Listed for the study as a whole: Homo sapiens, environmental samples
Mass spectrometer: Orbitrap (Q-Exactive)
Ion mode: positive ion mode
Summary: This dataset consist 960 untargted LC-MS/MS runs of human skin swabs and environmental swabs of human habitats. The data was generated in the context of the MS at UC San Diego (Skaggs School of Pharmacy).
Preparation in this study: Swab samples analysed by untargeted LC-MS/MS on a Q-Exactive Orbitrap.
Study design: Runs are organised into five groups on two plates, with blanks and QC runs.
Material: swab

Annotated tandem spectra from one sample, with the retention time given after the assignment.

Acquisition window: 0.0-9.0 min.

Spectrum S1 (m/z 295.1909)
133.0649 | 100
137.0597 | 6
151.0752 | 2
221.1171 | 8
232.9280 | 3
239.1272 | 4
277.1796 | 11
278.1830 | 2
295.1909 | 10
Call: Ion formula probably C17H27O4+. It comes off at 4.6 min.
Peak formulas, by exact mass: 295.1909 C17H27O4+ precursor; 277.1796 C17H25O3+ (loss of H2O); 221.1171 C13H17O3+ (loss of C4H10O); 137.0597 C8H9O2+; 133.0649 C9H9O+

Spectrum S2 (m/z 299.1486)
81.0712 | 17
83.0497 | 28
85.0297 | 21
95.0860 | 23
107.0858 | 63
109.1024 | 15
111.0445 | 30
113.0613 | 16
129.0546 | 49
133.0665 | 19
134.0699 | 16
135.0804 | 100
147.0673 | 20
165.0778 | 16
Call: The ion is C15H23O6+. This ion alone may not settle the call. It comes off at 4.9 min.
Peak formulas, by exact mass: 135.0804 C9H11O+; 129.0546 C6H9O3+; 111.0445 C6H7O2+; 109.1024 C8H13+; 107.0858 C8H11+; 95.0860 C7H11+; 83.0497 C5H7O+

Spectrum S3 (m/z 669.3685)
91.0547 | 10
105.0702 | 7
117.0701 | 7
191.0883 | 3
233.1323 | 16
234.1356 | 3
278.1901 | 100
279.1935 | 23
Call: The ion is C42H50N2NaO4+. It comes off at 3.8 min.
Peak formulas, by exact mass: 278.1901 C20H24N+; 233.1323 C18H17+; 117.0701 C9H9+; 105.0702 C8H9+; 91.0547 C7H7+
Candidates for C21H25NO2 [2M+Na]+, with the chance of each: 0.15 CN(C)CCCC1(OC=O)c2ccccc2CCc2ccccc21 (in silico); 0.85 other

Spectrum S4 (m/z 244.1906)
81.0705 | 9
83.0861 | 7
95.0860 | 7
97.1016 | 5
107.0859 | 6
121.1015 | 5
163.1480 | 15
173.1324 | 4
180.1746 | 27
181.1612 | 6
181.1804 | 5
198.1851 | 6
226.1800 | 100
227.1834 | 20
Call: Ion C13H26NO3+, likely [M+H]+ of C13H25NO3; structure open. It comes off at 3.8 min.
Peak formulas, by exact mass: 226.1800 C13H24NO2+ (loss of H2O); 198.1851 C12H24NO+ (loss of CH2O2); 180.1746 C12H22N+ (loss of CH2O2 + H2O); 173.1324 C13H17+ (loss of H9NO3); 163.1480 C12H19+ (loss of CH7NO3); 121.1015 C9H13+; 107.0859 C8H11+; 97.1016 C7H13+; 95.0860 C7H11+; 83.0861 C6H11+; 81.0705 C6H9+
Candidates for C13H25NO3 [M+H]+, with the chance of each: 0.21 13-amino-13-oxotridecanoic acid, NC(=O)CCCCCCCCCCCC(=O)O (in silico); 0.79 other

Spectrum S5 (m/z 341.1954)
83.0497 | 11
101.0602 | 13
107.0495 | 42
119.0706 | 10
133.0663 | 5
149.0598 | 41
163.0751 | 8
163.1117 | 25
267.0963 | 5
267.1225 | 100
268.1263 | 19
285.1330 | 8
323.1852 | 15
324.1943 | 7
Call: The ion is C18H29O6+. It comes off at 4.7 min.
Peak formulas, by exact mass: 323.1852 C18H27O5+ (loss of H2O); 285.1330 C14H21O6+ (loss of C4H8); 267.1225 C14H19O5+ (loss of C4H10O); 163.1117 C11H15O+; 163.0751 C10H11O2+; 149.0598 C9H9O2+; 119.0706 C5H11O3+; 107.0495 C7H7O+; 101.0602 C5H9O2+; 83.0497 C5H7O+

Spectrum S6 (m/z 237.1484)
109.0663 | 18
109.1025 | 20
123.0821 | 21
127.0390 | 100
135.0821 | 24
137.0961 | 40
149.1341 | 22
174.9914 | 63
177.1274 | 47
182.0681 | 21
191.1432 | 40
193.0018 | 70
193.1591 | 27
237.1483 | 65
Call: The ion is C14H21O3+. It comes off at 4.3 min.
Peak formulas, by exact mass: 237.1483 C14H21O3+ precursor; 193.1591 C13H21O+ (loss of CO2); 191.1432 C13H19O+ (loss of CH2O2); 177.1274 C12H17O+ (loss of C2H4O2); 137.0961 C9H13O+; 127.0390 C6H7O3+; 109.1025 C8H13+

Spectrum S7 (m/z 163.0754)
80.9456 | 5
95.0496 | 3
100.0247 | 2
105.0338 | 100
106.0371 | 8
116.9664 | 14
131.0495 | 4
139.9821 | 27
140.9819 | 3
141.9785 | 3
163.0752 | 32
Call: The ion is C10H11O2+. It comes off at 3.8 min.
Peak formulas, by exact mass: 163.0752 C10H11O2+ precursor; 105.0338 C7H5O+ (loss of C3H6O)

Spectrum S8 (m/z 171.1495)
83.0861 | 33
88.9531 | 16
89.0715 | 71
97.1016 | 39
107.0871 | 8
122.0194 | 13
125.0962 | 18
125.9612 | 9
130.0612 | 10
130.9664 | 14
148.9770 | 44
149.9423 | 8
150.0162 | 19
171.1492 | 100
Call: Ion C9H19N2O+, likely [M+H]+ of C9H18N2O; structure open. It comes off at 4.0 min.
Peak formulas, by exact mass: 171.1492 C9H19N2O+ precursor; 125.0962 C8H13O+ (loss of CH6N2); 97.1016 C7H13+ (loss of C2H6N2O); 89.0715 C3H9N2O+ (loss of C6H10); 83.0861 C6H11+ (loss of C3H8N2O)
Candidates for C9H18N2O [M+H]+, with the chance of each: 0.13 1-Cyclohexyl-3-ethylurea, CCNC(=O)NC1CCCCC1; 0.87 other

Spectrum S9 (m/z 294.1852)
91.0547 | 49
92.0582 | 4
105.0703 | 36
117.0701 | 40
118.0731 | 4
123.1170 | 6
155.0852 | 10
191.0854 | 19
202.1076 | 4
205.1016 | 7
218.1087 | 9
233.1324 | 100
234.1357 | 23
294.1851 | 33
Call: The ion is C20H24NO+. It comes off at 3.9 min.
Peak formulas, by exact mass: 294.1851 C20H24NO+ precursor; 233.1324 C18H17+ (loss of C2H7NO); 205.1016 C16H13+ (loss of C4H11NO); 191.0854 C15H11+; 155.0852 C12H11+; 117.0701 C9H9+; 105.0703 C8H9+; 91.0547 C7H7+

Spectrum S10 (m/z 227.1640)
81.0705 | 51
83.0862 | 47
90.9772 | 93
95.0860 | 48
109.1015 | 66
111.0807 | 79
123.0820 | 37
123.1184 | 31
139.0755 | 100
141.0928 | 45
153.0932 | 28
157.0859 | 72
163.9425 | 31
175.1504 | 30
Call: Ion C13H23O3+, likely [M+H]+ of C13H22O3; structure open. It comes off at 3.9 min.
Peak formulas, by exact mass: 157.0859 C8H13O3+ (loss of C5H10); 139.0755 C8H11O2+ (loss of C5H12O); 111.0807 C7H11O+; 109.1015 C8H13+; 95.0860 C7H11+; 83.0862 C6H11+; 81.0705 C6H9+

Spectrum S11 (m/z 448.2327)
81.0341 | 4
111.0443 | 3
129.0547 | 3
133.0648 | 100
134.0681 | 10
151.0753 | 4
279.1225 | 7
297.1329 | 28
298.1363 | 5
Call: Ion C24H34NO7+, likely [M+NH4]+ of C24H30O7; structure open. It comes off at 4.6 min.
Peak formulas, by exact mass: 297.1329 C15H21O6+; 279.1225 C15H19O5+; 133.0648 C9H9O+

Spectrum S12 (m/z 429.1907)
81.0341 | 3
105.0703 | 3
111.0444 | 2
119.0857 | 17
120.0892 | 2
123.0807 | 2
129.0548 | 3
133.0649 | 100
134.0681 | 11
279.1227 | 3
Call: Ion formula probably C24H29O7+. It comes off at 4.5 min.
Peak formulas, by exact mass: 133.0649 C9H9O+; 119.0857 C9H11+

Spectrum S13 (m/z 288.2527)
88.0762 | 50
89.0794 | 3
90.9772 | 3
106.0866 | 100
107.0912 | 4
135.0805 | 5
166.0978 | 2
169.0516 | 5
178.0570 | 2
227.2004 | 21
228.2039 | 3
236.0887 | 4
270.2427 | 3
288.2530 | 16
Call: [M+H]+ of C16H33NO3: Lauryl diethanolamide, CCCCCCCCCCCC(=O)N(CCO)CCO, or an isomer much like it. It comes off at 4.9 min.
Peak formulas, by exact mass: 288.2530 C16H34NO3+ precursor; 227.2004 C14H27O2+ (loss of C2H7NO); 135.0805 C9H11O+; 106.0866 C4H12NO2+; 88.0762 C4H10NO+
Candidates for C16H33NO3 [M+H]+, with the chance of each: 0.16 Lauryl diethanolamide, CCCCCCCCCCCC(=O)N(CCO)CCO; 0.84 other

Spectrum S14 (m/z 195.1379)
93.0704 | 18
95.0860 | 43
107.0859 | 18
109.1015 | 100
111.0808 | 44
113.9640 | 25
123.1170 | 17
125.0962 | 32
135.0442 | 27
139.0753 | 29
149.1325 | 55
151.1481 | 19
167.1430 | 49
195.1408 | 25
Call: The ion is C12H19O2+. It comes off at 4.2 min.
Peak formulas, by exact mass: 195.1408 C12H19O2+ precursor; 167.1430 C11H19O+ (loss of CO); 151.1481 C11H19+ (loss of CO2); 149.1325 C11H17+ (loss of CH2O2); 139.0753 C8H11O2+ (loss of C4H8); 125.0962 C8H13O+ (loss of C4H6O); 111.0808 C7H11O+ (loss of C5H8O); 109.1015 C8H13+ (loss of C4H6O2); 107.0859 C8H11+ (loss of C4H8O2); 95.0860 C7H11+; 93.0704 C7H9+

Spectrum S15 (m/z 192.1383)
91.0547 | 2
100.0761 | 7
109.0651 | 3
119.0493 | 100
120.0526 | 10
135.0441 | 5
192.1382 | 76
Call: The ion is C12H18NO+. Class: Benzene and substituted derivatives. It comes off at 3.9 min.
Peak formulas, by exact mass: 192.1382 C12H18NO+ precursor; 119.0493 C8H7O+ (loss of C4H11N); 100.0761 C5H10NO+ (loss of C7H8)

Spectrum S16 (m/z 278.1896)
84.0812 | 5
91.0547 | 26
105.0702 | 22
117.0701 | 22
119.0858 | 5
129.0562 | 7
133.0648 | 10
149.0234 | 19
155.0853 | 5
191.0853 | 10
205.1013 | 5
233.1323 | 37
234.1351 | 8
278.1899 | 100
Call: The ion is C20H24N+. It comes off at 4.9 min.
Peak formulas, by exact mass: 278.1899 C20H24N+ precursor; 233.1323 C18H17+ (loss of C2H7N); 205.1013 C16H13+ (loss of C4H11N); 191.0853 C15H11+ (loss of C5H13N); 155.0853 C12H11+; 119.0858 C9H11+; 117.0701 C9H9+; 105.0702 C8H9+; 91.0547 C7H7+; 84.0812 C5H10N+

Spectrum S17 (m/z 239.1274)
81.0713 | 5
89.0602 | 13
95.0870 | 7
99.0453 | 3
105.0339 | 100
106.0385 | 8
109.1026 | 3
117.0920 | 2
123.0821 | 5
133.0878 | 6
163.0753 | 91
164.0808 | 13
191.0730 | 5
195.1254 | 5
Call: Ion C13H19O4+, likely [M+H]+ of C13H18O4; structure open. Class: Benzene and substituted derivatives. It comes off at 3.8 min.
Peak formulas, by exact mass: 163.0753 C10H11O2+ (loss of C3H8O2); 105.0339 C7H5O+; 89.0602 C4H9O2+

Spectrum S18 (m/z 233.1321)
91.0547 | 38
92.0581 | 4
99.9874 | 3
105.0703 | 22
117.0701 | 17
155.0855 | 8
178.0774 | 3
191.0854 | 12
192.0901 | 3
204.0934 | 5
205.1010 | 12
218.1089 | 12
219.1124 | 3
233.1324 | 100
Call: The ion is C18H17+. It comes off at 3.8 min.
Peak formulas, by exact mass: 233.1324 C18H17+ precursor; 218.1089 C17H14+•; 205.1010 C16H13+ (loss of C2H4); 204.0934 C16H12+•; 191.0854 C15H11+ (loss of C3H6); 155.0855 C12H11+ (loss of C6H6); 117.0701 C9H9+; 105.0703 C8H9+; 91.0547 C7H7+

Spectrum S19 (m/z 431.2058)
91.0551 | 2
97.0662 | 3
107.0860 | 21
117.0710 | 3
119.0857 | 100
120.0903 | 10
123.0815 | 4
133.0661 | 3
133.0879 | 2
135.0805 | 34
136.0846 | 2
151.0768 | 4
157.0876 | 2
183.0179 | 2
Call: The ion is C24H31O7+. It comes off at 3.9 min.
Peak formulas, by exact mass: 151.0768 C9H11O2+; 135.0805 C9H11O+; 123.0815 C8H11O+; 119.0857 C9H11+; 107.0860 C8H11+

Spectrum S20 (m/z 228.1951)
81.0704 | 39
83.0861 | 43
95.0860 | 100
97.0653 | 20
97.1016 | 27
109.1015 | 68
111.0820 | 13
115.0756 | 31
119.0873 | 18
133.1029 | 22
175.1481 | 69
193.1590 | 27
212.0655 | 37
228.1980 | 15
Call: The ion is C13H26NO2+. It comes off at 4.0 min.
Peak formulas, by exact mass: 228.1980 C13H26NO2+ precursor; 193.1590 C13H21O+ (loss of H2O + NH3); 175.1481 C13H19+ (loss of 2 H2O + NH3); 115.0756 C6H11O2+; 109.1015 C8H13+; 97.1016 C7H13+; 97.0653 C6H9O+; 95.0860 C7H11+; 83.0861 C6H11+; 81.0704 C6H9+

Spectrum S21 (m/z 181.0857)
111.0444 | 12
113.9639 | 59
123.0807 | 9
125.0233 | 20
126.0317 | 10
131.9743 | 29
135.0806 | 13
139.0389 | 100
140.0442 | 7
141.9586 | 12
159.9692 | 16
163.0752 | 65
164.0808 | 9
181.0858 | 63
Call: The ion is C10H13O3+. Possibly formed in the source. It comes off at 4.4 min.
Peak formulas, by exact mass: 181.0858 C10H13O3+ precursor; 163.0752 C10H11O2+ (loss of H2O); 139.0389 C7H7O3+ (loss of C3H6); 135.0806 C9H11O+ (loss of CH2O2); 126.0317 C6H6O3+•; 125.0233 C6H5O3+ (loss of C4H8); 123.0807 C8H11O+ (loss of C2H2O2); 111.0444 C6H7O2+ (loss of C4H6O)

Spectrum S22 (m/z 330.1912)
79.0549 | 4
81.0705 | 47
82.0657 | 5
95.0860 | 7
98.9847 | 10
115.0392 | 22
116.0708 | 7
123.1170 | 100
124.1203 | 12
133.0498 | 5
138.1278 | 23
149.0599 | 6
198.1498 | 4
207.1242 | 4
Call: Ion C16H28NO6+, likely [M+H]+ of C16H27NO6; structure open. It comes off at 4.7 min.
Peak formulas, by exact mass: 149.0599 C9H9O2+; 138.1278 C9H16N+; 133.0498 C5H9O4+; 116.0708 C5H10NO2+; 115.0392 C5H7O3+; 95.0860 C7H11+; 82.0657 C5H8N+; 81.0705 C6H9+

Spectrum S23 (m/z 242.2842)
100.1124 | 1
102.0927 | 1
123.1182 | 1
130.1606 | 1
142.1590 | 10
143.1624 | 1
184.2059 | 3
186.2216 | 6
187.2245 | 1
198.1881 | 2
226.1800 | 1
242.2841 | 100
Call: Tetrabutylammonium, CCCC[N+](CCCC)(CCCC)CCCC; C16H36N, [M]+. No standard was run. It comes off at 4.0 min.
Peak formulas, by exact mass: 242.2841 C16H36N+ precursor; 186.2216 C12H28N+ (loss of C4H8); 184.2059 C12H26N+ (loss of C4H10); 142.1590 C9H20N+; 100.1124 C6H14N+
Candidates for C16H36N [M]+, with the chance of each: 0.95 Tetrabutylammonium, CCCC[N+](CCCC)(CCCC)CCCC; 0.05 other

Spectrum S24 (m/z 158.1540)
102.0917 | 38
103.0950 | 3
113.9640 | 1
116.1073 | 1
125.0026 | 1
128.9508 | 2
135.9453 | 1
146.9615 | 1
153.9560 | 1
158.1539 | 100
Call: Ion C9H20NO+, likely [M+H]+ of C9H19NO; structure open. It comes off at 4.1 min.
Peak formulas, by exact mass: 158.1539 C9H20NO+ precursor; 102.0917 C5H12NO+ (loss of C4H8)

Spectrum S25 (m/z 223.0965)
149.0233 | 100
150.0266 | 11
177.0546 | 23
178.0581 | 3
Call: Diethyl phthalate, CCOC(=O)c1ccccc1C(=O)OCC; C12H14O4, [M+H]+. No standard was run. It comes off at 4.4 min.
Peak formulas, by exact mass: 177.0546 C10H9O3+ (loss of C2H6O); 149.0233 C8H5O3+ (loss of C4H10O)
Candidates for C12H14O4 [M+H]+, with the chance of each: 0.92 Diethyl phthalate, CCOC(=O)c1ccccc1C(=O)OCC; 0.08 other
